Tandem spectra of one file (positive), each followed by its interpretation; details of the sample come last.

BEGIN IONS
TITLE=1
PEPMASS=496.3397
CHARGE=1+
60.081 53 C3H10N+
86.097 166 C5H12N+
104.107 869 C5H14NO+
125.000 67 C2H6O4P+
184.074 999 C5H15NO4P+
185.077 43
478.329 58 C24H49NO6P+ (loss of H2O)
496.340 78 precursor
END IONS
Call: [M+H]+ of LPC 16:0, C24H50NO7P (rule-based lipid annotation). Observed at 324 s.

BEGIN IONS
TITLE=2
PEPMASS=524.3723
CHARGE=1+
86.096 116 C5H12N+
90.977 49
184.074 999 C5H15NO4P+
185.077 56
256.264 41 C16H34NO+
341.305 145 C21H41O3+
END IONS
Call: [M+H]+ of LPC 18:0, C26H54NO7P (rule-based lipid annotation). The spectrum gives chain length, not branching or attachment site. Observed at 345 s.

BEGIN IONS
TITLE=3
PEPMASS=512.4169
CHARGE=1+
89.060 999 C4H9O2+
90.063 41
133.086 616 C6H13O3+
177.112 108 C8H17O4+
327.201 261 C14H31O8+
328.205 45
END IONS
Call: Ion C26H58NO8+, likely [M+NH4]+ of C26H54O8; structure open. Likely class: Organooxygen compounds. (p = 0.96). Observed at 354 s.
Candidates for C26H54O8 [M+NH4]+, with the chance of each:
  Dodecylheptaglycol, CCCCCCCCCCCCOCCOCCOCCOCCOCCOCCOCCO: 30%
  CCCCCCCCCCC(C)OCCOCCOCCOCCOCCOCCOCCO (in silico): 5%
  other: 65%

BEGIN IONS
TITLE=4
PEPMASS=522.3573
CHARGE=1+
60.081 74 C3H10N+
72.904 47
86.097 202 C5H12N+
90.977 52
94.924 48
104.107 666 C5H14NO+
108.147 55
125.000 90 C2H6O4P+
184.074 999 C5H15NO4P+
185.077 58
235.891 48
286.082 56
313.111 43
396.022 54
522.355 60 precursor
END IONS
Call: LPC 18:1, C26H52NO7P, [M+H]+; lysophosphatidylcholine by its class-specific fragments. Observed at 332 s.

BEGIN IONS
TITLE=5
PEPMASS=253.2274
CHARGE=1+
57.070 23 C4H9+
61.040 18
69.070 24 C5H9+
70.065 24 C4H8N+
73.040 137 C2H5N2O+
81.070 20 C6H9+
83.086 23 C6H11+
87.044 51
91.892 27
95.086 23 C7H11+
109.101 85 C8H13+
113.071 15 C5H9N2O+
123.117 19 C9H15+
128.144 21 C8H18N+
137.133 18 C10H17+
140.144 18 C9H18N+
161.953 17
183.150 35 C10H19N2O+ (loss of C5H10)
193.195 60 C14H25+ (loss of CH4N2O)
204.956 15
210.222 26 C14H28N+ (loss of HNCO)
253.227 999 precursor
END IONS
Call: The ion is C15H29N2O+. (p = 0.97). Observed at 297 s.

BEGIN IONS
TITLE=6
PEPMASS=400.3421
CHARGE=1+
60.081 115 C3H10N+
85.029 999 C4H5O2+
341.269 54 C20H37O4+ (loss of C3H9N)
400.342 370 precursor
END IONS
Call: The ion is C23H46NO4+. Likely class: Fatty Acyls. (p = 1.00). Observed at 325 s.

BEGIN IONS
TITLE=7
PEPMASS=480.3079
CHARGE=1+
55.055 55 C4H7+
57.034 52 C3H5O+
69.070 130 C5H9+
81.070 95 C6H9+
83.086 111 C6H11+
83.986 45
84.976 44
90.977 104
93.070 51 C7H9+
95.086 110 C7H11+
109.101 74 C8H13+
111.081 49 C7H11O+
118.064 52
121.101 84 C9H13+
135.117 54 C10H15+
275.074 49
339.289 999 C21H39O3+
340.293 191
364.997 60
377.385 58
405.767 54
467.922 51
END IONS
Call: lysophosphatidylethanolamine; LPE 18:1; C23H46NO7P; [M+H]+. Observed at 319 s.

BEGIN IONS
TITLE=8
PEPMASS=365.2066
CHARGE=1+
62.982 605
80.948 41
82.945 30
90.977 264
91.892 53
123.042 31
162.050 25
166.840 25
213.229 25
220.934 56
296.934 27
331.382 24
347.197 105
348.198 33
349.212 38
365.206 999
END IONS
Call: No confident match or formula. Observed at 330 s.

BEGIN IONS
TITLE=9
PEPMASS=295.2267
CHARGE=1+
67.055 143 C5H7+
71.086 339 C5H11+
79.054 154 C6H7+
81.070 243 C6H9+
90.977 290
91.054 86 C7H7+
93.070 285 C7H9+
95.086 194 C7H11+
99.080 266 C6H11O+
107.086 220 C8H11+
109.101 71 C8H13+
119.086 89 C9H11+
121.101 230 C9H13+
133.101 76 C10H13+
135.117 325 C10H15+
149.133 83 C11H17+
151.112 107 C10H15O+
158.964 97
161.133 93 C12H17+
179.143 999 C12H19O+
180.146 115
277.216 280 C18H29O2+ (loss of H2O)
END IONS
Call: [M+H]+ of FA 18:3;O, C18H30O3; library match, given at the level the spectrum supports. Observed at 334 s.

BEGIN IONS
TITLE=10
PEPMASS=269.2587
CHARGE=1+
55.055 65 C4H7+
57.070 58 C4H9+
61.040 109
69.070 123 C5H9+
71.086 27 C5H11+
73.040 451 C2H5N2O+
74.063 31
83.086 126 C6H11+
91.891 45
97.101 120 C7H13+
111.117 29 C8H15+
126.113 25
134.019 38
135.003 105
137.874 28
147.155 24
163.162 25
226.253 343 C15H32N+ (loss of HNCO)
227.256 74
251.201 37
252.232 48 C16H30NO+ (loss of NH3)
269.259 999 precursor
END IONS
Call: Ion C16H33N2O+, likely [M+H]+ of C16H32N2O; structure open. (p = 0.78). Observed at 297 s.

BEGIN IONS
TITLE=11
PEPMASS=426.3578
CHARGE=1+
60.081 129 C3H10N+
85.029 999 C4H5O2+
86.032 45
426.358 319 precursor
END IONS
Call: The ion is C25H48NO4+. Likely class: Fatty Acyls. (p = 1.00). Observed at 331 s.

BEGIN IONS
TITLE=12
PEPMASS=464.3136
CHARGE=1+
55.055 51 C4H7+
67.055 80 C5H7+
69.070 60 C5H9+
70.065 42 C4H8N+
81.070 106 C6H9+
83.086 74 C6H11+
84.081 108 C5H10N+
95.086 109 C7H11+
97.101 45 C7H13+
98.984 85 H4O4P+
109.101 50 C8H13+
155.011 94 C3H8O5P+
173.021 62 C3H10O6P+
292.300 999 C20H38N+
293.303 206
310.310 636 C20H40NO+
311.314 138
390.276 77 C20H41NO4P+ (loss of C3H6O2)
446.303 214 C23H45NO5P+ (loss of H2O)
447.306 56
464.314 237 precursor
END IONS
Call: Ion C23H47NO6P+, likely [M+H]+ of C23H46NO6P; structure open. Likely class: Glycerophospholipids. (p = 0.97). Observed at 332 s.
Candidates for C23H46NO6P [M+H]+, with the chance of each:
  CCCCCC=CCC=CCCCCCCCCNCCOP(=O)(O)OCC(O)CO (in silico): 13%
  other: 87%

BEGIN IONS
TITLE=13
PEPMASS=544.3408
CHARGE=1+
60.081 48 C3H10N+
86.097 147 C5H12N+
90.977 66
104.107 912 C5H14NO+
125.000 58 C2H6O4P+
184.074 999 C5H15NO4P+
185.077 55
END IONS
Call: [M+H]+ of LPC 20:4, C28H50NO7P (rule-based lipid annotation). Observed at 308 s.

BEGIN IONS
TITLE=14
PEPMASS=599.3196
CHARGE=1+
55.055 75 C4H7+
67.055 74 C5H7+
69.070 104 C5H9+
81.070 165 C6H9+
83.086 105 C6H11+
90.977 58
95.086 79 C7H11+
97.101 64 C7H13+
98.984 194 H4O4P+
109.101 77 C8H13+
112.090 47
121.101 69 C9H13+
135.117 63 C10H15+
155.010 403 C3H8O5P+
165.867 43
173.817 43
221.011 44
265.253 70 C18H33O+
339.289 999 C21H39O3+
340.294 227
341.735 46
454.241 47
END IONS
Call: [M+H]+ of LPI 18:1, C27H51O12P. (p = 0.94). Observed at 328 s.

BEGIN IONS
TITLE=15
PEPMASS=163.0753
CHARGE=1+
82.014 90
89.060 61
100.025 184
105.034 999 C7H5O+ (loss of C3H6O)
106.037 91
113.964 100
118.035 52
130.055 42
140.031 49
163.076 381 precursor
END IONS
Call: The ion is C10H11O2+. May be an in-source fragment. (p = 0.94). Observed at 337 s.

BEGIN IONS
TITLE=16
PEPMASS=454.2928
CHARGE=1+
57.070 87 C4H9+
62.060 264 C2H8NO+
71.086 58 C5H11+
85.101 46 C6H13+
95.086 54 C7H11+
155.010 81 C3H8O5P+
282.279 80 C18H36NO+
313.274 999 C19H37O3+
314.277 204
END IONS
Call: Fragments are those of a lysophosphatidylethanolamine. Mass fits LPE 16:0, C21H44NO7P, as [M+H]+. Observed at 315 s.

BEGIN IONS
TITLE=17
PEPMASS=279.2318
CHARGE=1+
67.055 689 C5H7+
69.070 79 C5H9+
81.070 999 C6H9+
82.073 59
83.086 61 C6H11+
93.070 84 C7H9+
95.086 905 C7H11+
96.089 66
107.086 84 C8H11+
109.101 375 C8H13+
121.101 82 C9H13+
123.117 240 C9H15+
135.117 71 C10H15+
137.133 160 C10H17+
149.133 61 C11H17+
151.148 51 C11H19+
159.117 57
163.112 112 C11H15O+
173.133 109
219.174 842 C15H23O+ (loss of C3H8O)
220.178 143
279.232 235 precursor
END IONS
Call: The ion is C18H31O2+. Likely class: Fatty Acyls. (p = 1.00). Observed at 311 s.

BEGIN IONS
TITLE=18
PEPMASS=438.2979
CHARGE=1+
84.081 100 C5H10N+
155.011 107 C3H8O5P+
266.284 999 C18H36N+
267.288 190
284.295 541 C18H38NO+
285.298 105
364.261 57 C18H39NO4P+ (loss of C3H6O2)
420.287 202 C21H43NO5P+ (loss of H2O)
421.290 46
438.298 214 precursor
END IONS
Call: Lipid LPE O-16:1 (C21H44NO6P, [M+H]+), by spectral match. Belongs to ether lysophosphatidylethanolamine. Observed at 325 s.

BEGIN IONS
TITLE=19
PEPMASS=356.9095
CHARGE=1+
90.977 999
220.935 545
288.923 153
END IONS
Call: Unassigned. Observed at 345 s.

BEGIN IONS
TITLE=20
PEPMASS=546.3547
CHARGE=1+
64.978 55
68.006 49
75.953 55
86.097 152 C5H12N+
89.060 85
90.977 112
104.107 999 C5H14NO+
105.111 61
118.004 62
128.953 70
133.086 82
145.192 63
146.982 192 C2H5NaO4P+
154.914 55
157.929 62
205.051 65
220.801 68
266.024 65
461.264 82
487.279 185 C23H45NaO7P+ (loss of C3H9N)
488.283 72
END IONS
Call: [M+Na]+ of C26H54NO7P. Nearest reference: LPC 18:0; the fit is partial. Belongs to lysophosphatidylcholine. Observed at 351 s.

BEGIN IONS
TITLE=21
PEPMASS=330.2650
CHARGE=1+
55.055 284 C4H7+
67.055 899 C5H7+
69.070 441 C5H9+
79.054 270 C6H7+
81.070 999 C6H9+
83.086 430 C6H11+
93.070 567 C7H9+
95.086 474 C7H11+
97.101 430 C7H13+
107.086 332 C8H11+
109.101 801 C8H13+
119.086 269 C9H11+
121.101 341 C9H13+
123.117 266 C9H15+
125.096 465 C8H13O+
139.112 309 C9H15O+
147.117 252 C11H15+
155.107 486 C9H15O2+
173.117 504 C9H17O3+
189.112 277 C9H17O4+
277.216 691 C18H29O2+ (loss of 2 H2O + NH3)
295.227 237 C18H31O3+ (loss of H2O + NH3)
END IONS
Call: Ion C18H36NO4+, likely [M+NH4]+ of C18H32O4; structure open. (p = 0.98). Observed at 290 s.

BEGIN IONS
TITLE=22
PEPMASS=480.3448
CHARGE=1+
60.081 61 C3H10N+
86.097 318 C5H12N+
104.107 999 C5H14NO+
105.111 44
125.000 224 C2H6O4P+
181.026 125 C5H10O5P+
184.074 254 C5H15NO4P+
240.100 80 C8H19NO5P+
480.345 230 precursor
END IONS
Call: The ion is C24H51NO6P+. Likely class: Glycerophospholipids. (p = 1.00). Observed at 328 s.

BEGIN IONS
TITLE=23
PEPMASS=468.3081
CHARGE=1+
60.081 67 C3H10N+
64.978 43
72.049 53
86.097 185 C5H12N+
90.977 56
91.891 112
104.107 952 C5H14NO+
105.111 75
128.954 90
150.035 49
158.009 51
158.208 54
184.074 999 C5H15NO4P+
191.125 51
204.173 53
230.953 53
256.023 57
367.680 54
468.309 86 precursor
END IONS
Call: Fragments are those of a lysophosphatidylcholine. Mass fits LPC 14:0, C22H46NO7P, as [M+H]+. Observed at 289 s.

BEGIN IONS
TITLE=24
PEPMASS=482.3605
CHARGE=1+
60.081 42 C3H10N+
86.097 119 C5H12N+
104.107 999 C5H14NO+
105.110 57
125.000 65 C2H6O4P+
184.074 125 C5H15NO4P+
482.361 73 precursor
END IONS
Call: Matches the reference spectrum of LPC O-16:0: C24H52NO6P, ion [M+H]+. Observed at 326 s.

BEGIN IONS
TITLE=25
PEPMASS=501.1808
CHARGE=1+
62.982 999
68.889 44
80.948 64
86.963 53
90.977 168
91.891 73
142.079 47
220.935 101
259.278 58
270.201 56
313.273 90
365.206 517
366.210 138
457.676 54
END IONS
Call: Not annotated. Observed at 340 s.

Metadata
Organism or sample type: Homo sapiens
Mass spectrometer: Q Exactive
Study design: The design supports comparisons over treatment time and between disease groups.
Preparation in this study: Stool extracts analysed by LC-MS/MS on a Q Exactive with data-dependent acquisition.
Time: last week
Clinical group: ulcerative colitis
Material: feces
Dataset: Untargeted Metabolomics Samples UCSD
